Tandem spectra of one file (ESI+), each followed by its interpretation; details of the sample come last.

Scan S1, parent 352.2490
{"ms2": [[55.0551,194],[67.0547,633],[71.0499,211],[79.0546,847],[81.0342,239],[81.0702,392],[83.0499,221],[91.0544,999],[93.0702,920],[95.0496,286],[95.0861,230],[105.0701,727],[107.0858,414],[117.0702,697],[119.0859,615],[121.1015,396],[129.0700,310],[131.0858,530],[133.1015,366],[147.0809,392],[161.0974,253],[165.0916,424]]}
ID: Ion C20H34NO4+, likely [M+NH4]+ of C20H30O4; structure open. (p = 0.96). It comes off at 8.8 min.
Fragment ions: 165.0916 C10H13O2+; 161.0974 C11H13O+; 147.0809 C10H11O+; 133.1015 C10H13+; 131.0858 C10H11+; 129.0700 C10H9+; 121.1015 C9H13+; 119.0859 C9H11+; 117.0702 C9H9+; 107.0858 C8H11+; 105.0701 C8H9+; 95.0861 C7H11+; 95.0496 C6H7O+; 93.0702 C7H9+; 91.0544 C7H7+; 83.0499 C5H7O+; 81.0702 C6H9+; 81.0342 C5H5O+; 79.0546 C6H7+; 71.0499 C4H7O+; 67.0547 C5H7+; 55.0551 C4H7+

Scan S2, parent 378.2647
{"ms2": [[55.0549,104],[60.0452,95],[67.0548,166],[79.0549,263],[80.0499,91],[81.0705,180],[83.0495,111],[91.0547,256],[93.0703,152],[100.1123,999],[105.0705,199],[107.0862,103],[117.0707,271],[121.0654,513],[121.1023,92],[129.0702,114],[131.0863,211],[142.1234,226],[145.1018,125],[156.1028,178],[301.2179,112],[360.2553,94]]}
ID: Composition C22H36NO4+; not identified further. (p = 0.99). It comes off at 9.1 min.
Fragment ions: 360.2553 C22H34NO3+ (loss of H2O); 301.2179 C20H29O2+ (loss of C2H7NO2); 156.1028 C8H14NO2+; 145.1018 C11H13+; 142.1234 C8H16NO+; 131.0863 C10H11+; 129.0702 C10H9+; 121.1023 C9H13+; 121.0654 C8H9O+; 117.0707 C9H9+; 107.0862 C8H11+; 105.0705 C8H9+; 100.1123 C6H14N+; 93.0703 C7H9+; 91.0547 C7H7+; 83.0495 C5H7O+; 81.0705 C6H9+; 80.0499 C5H6N+; 79.0549 C6H7+; 67.0548 C5H7+; 60.0452 C2H6NO+; 55.0549 C4H7+

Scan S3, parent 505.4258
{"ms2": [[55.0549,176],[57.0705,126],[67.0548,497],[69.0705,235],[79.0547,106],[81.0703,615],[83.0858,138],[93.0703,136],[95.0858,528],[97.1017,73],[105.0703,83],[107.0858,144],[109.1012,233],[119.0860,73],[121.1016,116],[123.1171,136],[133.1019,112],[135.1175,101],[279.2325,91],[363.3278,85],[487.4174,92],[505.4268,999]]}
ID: Composition C32H57O4+; not identified further. (p = 0.99). It comes off at 9.1 min.
Fragment ions: 505.4268 C32H57O4+ precursor; 487.4174 C32H55O3+ (loss of H2O); 363.3278 C24H43O2+; 279.2325 C18H31O2+; 135.1175 C10H15+; 133.1019 C10H13+; 123.1171 C9H15+; 121.1016 C9H13+; 119.0860 C9H11+; 109.1012 C8H13+; 107.0858 C8H11+; 105.0703 C8H9+; 97.1017 C7H13+; 95.0858 C7H11+; 93.0703 C7H9+; 83.0858 C6H11+; 81.0703 C6H9+; 79.0547 C6H7+; 69.0705 C5H9+; 67.0548 C5H7+; 57.0705 C4H9+; 55.0549 C4H7+

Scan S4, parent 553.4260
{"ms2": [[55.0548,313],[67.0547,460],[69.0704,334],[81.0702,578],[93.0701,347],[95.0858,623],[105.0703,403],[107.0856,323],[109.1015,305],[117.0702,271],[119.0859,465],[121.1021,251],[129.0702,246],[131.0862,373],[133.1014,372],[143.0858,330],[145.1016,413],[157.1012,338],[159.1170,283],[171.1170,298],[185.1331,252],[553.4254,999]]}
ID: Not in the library, but it fragments like Panaxatriol (CC1(C)CCCC(C)(C2CCC3(C)C2C(O)CC2C4(C)CCC(O)C(C)(C)C4C(O)CC23C)O1) offset by +76.0313 = +C6H4. 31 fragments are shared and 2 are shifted. Likely C36H56O4, observed as [M+H]+. The formula is firmer than the structure. It comes off at 9.1 min.
Fragment ions: 553.4254 C36H57O4+ precursor; 185.1331 C14H17+; 171.1170 C13H15+; 159.1170 C12H15+; 157.1012 C12H13+; 145.1016 C11H13+; 143.0858 C11H11+; 133.1014 C10H13+; 131.0862 C10H11+; 121.1021 C9H13+; 119.0859 C9H11+; 117.0702 C9H9+; 109.1015 C8H13+; 107.0856 C8H11+; 105.0703 C8H9+; 95.0858 C7H11+; 93.0701 C7H9+; 81.0702 C6H9+; 69.0704 C5H9+; 67.0547 C5H7+; 55.0548 C4H7+

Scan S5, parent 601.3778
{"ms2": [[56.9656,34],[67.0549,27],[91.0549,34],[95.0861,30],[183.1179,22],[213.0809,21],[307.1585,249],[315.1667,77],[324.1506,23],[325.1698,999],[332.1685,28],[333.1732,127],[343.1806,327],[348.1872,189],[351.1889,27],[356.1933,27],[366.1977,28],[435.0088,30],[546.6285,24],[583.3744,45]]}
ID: Not annotated. It comes off at 9.2 min.

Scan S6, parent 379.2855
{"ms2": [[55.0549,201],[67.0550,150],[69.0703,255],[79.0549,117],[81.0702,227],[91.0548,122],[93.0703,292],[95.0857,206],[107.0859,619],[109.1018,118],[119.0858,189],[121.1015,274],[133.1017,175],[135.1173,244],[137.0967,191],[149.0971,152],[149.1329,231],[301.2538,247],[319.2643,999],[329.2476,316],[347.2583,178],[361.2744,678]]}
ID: Composition C23H39O4+; not identified further. (p = 0.99). It comes off at 9.2 min.
Fragment ions: 361.2744 C23H37O3+ (loss of H2O); 347.2583 C22H35O3+ (loss of CH4O); 329.2476 C22H33O2+ (loss of CH6O2); 319.2643 C21H35O2+ (loss of C2H4O2); 301.2538 C21H33O+ (loss of C2H6O3); 149.1329 C11H17+; 149.0971 C10H13O+; 137.0967 C9H13O+; 135.1173 C10H15+; 133.1017 C10H13+; 121.1015 C9H13+; 119.0858 C9H11+; 109.1018 C8H13+; 107.0859 C8H11+; 95.0857 C7H11+; 93.0703 C7H9+; 91.0548 C7H7+; 81.0702 C6H9+; 79.0549 C6H7+; 69.0703 C5H9+; 67.0550 C5H7+; 55.0549 C4H7+

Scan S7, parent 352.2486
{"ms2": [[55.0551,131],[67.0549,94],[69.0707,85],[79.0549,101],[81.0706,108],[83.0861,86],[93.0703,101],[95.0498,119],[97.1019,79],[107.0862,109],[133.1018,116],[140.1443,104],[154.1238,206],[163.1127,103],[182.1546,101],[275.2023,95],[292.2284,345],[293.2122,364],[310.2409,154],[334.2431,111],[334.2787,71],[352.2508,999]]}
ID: Composition C20H34NO4+; not identified further. (p = 0.99). It comes off at 9.2 min.
Fragment ions: 352.2508 C20H34NO4+ precursor; 293.2122 C18H29O3+ (loss of C2H5NO); 292.2284 C18H30NO2+ (loss of C2H4O2); 275.2023 C18H27O2+ (loss of C2H7NO2); 182.1546 C11H20NO+; 163.1127 C11H15O+; 154.1238 C9H16NO+; 140.1443 C9H18N+; 133.1018 C10H13+; 107.0862 C8H11+; 97.1019 C7H13+; 95.0498 C6H7O+; 93.0703 C7H9+; 83.0861 C6H11+; 81.0706 C6H9+; 79.0549 C6H7+; 69.0707 C5H9+; 67.0549 C5H7+; 55.0551 C4H7+

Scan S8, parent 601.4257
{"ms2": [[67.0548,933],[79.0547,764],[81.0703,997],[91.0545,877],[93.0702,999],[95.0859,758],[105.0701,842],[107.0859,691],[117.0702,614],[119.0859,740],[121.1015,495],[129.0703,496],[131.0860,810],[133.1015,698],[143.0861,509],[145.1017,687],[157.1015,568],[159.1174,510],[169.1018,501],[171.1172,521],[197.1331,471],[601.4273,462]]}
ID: Composition C40H57O4+; not identified further. (p = 0.99). It comes off at 9.2 min.
Fragment ions: 601.4273 C40H57O4+ precursor; 197.1331 C15H17+; 171.1172 C13H15+; 169.1018 C13H13+; 159.1174 C12H15+; 157.1015 C12H13+; 145.1017 C11H13+; 143.0861 C11H11+; 133.1015 C10H13+; 131.0860 C10H11+; 129.0703 C10H9+; 121.1015 C9H13+; 119.0859 C9H11+; 117.0702 C9H9+; 107.0859 C8H11+; 105.0701 C8H9+; 95.0859 C7H11+; 93.0702 C7H9+; 91.0545 C7H7+; 81.0703 C6H9+; 79.0547 C6H7+; 67.0548 C5H7+

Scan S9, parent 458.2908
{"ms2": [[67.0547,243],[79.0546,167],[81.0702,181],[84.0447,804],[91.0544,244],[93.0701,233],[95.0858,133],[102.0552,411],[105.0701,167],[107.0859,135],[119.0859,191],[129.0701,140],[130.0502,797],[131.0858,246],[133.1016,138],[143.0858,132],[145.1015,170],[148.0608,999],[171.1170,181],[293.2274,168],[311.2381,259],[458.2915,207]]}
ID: Ion C27H40NO5+, likely [M+H]+ of C27H39NO5; structure open. (p = 0.85). It comes off at 9.6 min.
Fragment ions: 458.2915 C27H40NO5+ precursor; 311.2381 C22H31O+; 293.2274 C22H29+; 171.1170 C13H15+; 148.0608 C5H10NO4+; 145.1015 C11H13+; 143.0858 C11H11+; 133.1016 C10H13+; 131.0858 C10H11+; 130.0502 C5H8NO3+; 129.0701 C10H9+; 119.0859 C9H11+; 107.0859 C8H11+; 105.0701 C8H9+; 102.0552 C4H8NO2+; 95.0858 C7H11+; 93.0701 C7H9+; 91.0544 C7H7+; 84.0447 C4H6NO+; 81.0702 C6H9+; 79.0546 C6H7+; 67.0547 C5H7+

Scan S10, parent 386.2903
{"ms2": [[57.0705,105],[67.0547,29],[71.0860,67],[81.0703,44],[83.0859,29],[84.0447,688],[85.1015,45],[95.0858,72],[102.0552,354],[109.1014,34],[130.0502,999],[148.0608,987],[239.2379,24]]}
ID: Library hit: CCCCCCCCCCCCCCCC(=O)NC(CCC(=O)O)C(=O)O; C21H39NO5; [M+H]+. Branching and double-bond position are not determined by this spectrum. It comes off at 9.7 min.
Fragment ions: 148.0608 C5H10NO4+; 130.0502 C5H8NO3+; 109.1014 C8H13+; 102.0552 C4H8NO2+; 95.0858 C7H11+; 85.1015 C6H13+; 84.0447 C4H6NO+; 83.0859 C6H11+; 81.0703 C6H9+; 71.0860 C5H11+; 67.0547 C5H7+; 57.0705 C4H9+

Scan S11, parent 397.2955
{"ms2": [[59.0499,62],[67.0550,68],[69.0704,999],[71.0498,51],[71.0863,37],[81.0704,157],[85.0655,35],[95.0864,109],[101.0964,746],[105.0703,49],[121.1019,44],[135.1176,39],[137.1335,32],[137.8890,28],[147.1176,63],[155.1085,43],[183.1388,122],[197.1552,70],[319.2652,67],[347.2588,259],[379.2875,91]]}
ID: Ion C23H41O5+, likely [M+H]+ of C23H40O5; structure open. (p = 0.79). It comes off at 9.8 min.
Fragment ions: 379.2875 C23H39O4+ (loss of H2O); 347.2588 C22H35O3+ (loss of CH6O2); 319.2652 C21H35O2+ (loss of C2H6O3); 197.1552 C12H21O2+; 183.1388 C11H19O2+; 147.1176 C11H15+; 121.1019 C9H13+; 105.0703 C8H9+; 101.0964 C6H13O+; 95.0864 C7H11+; 81.0704 C6H9+; 71.0498 C4H7O+; 69.0704 C5H9+; 67.0550 C5H7+; 59.0499 C3H7O+

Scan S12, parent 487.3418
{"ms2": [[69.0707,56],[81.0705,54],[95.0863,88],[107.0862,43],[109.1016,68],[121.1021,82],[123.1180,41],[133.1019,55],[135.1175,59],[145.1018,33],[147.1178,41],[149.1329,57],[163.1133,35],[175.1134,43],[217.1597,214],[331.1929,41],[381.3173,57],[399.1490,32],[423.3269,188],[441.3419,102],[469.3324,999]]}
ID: Composition C30H47O5+; not identified further. (p = 1.00). It comes off at 9.8 min.
Fragment ions: 469.3324 C30H45O4+ (loss of H2O); 423.3269 C29H43O2+ (loss of CH2O2 + H2O); 381.3173 C27H41O+; 331.1929 C20H27O4+; 217.1597 C15H21O+; 149.1329 C11H17+; 147.1178 C11H15+; 135.1175 C10H15+; 133.1019 C10H13+; 123.1180 C9H15+; 121.1021 C9H13+; 109.1016 C8H13+; 107.0862 C8H11+; 95.0863 C7H11+; 81.0705 C6H9+; 69.0707 C5H9+

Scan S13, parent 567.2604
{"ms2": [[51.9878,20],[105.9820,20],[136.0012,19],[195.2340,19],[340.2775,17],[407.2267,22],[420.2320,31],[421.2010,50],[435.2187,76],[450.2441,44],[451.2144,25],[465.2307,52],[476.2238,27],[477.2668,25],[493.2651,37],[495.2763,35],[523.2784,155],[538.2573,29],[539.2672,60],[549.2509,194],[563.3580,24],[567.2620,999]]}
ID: Ion C33H35N4O5+, likely [M+H]+ of C33H34N4O5; structure open. Class: Tetrapyrroles and derivatives. (p = 0.95). It comes off at 9.9 min.
Fragment ions: 567.2620 C33H35N4O5+ precursor; 549.2509 C33H33N4O4+ (loss of H2O); 539.2672 C32H35N4O4+ (loss of CO); 538.2573 C32H34N4O4+•; 495.2763 C31H35N4O2+ (loss of C2O3); 477.2668 C31H33N4O+ (loss of C2H2O4); 476.2238 C32H30NO3+ (loss of CH5N3O2); 465.2307 C29H29N4O2+; 451.2144 C28H27N4O2+; 450.2441 C31H32NO2+; 435.2187 C28H27N4O+; 420.2320 C30H30NO+; 407.2267 C29H29NO+•
Structure candidates for C33H34N4O5 [M+H]+, most likely first: C=Cc1c2[nH]c(c1C)C=C1NC(=C3c4[nH]c(c(C)c4C(=O)C3C(=O)O)C=c3[nH]c(c(C)c3C)=C2)C(CCC(=O)O)C1C, p=8%; C=CC1=c2cc(C)c([nH]2)=Cc2[nH]c(c(CCC(=O)O)c2C)C=c2[nH]c(c(C)c2CCC(=O)O)=C(C=O)c2cc(C)c1[nH]2, p=4%; other, p=88%

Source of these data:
Organism or sample type: Cyanobacteria
Instrument: Q Exactive
Preparation in this study: Crude extract and SPE fractions of cyanobacterium; C18 Kinetex 100 x 2.1 mm 1.6 um column; Q Exactive positive mode data-dependent MS2 with varying top-N; 5 uL injection.
Method: Q Exactive positive, data-dependent top 4
Data set: Cyanobacteria 2286 metabolomics on Q Exactive
Keywords: Cyanobacteria
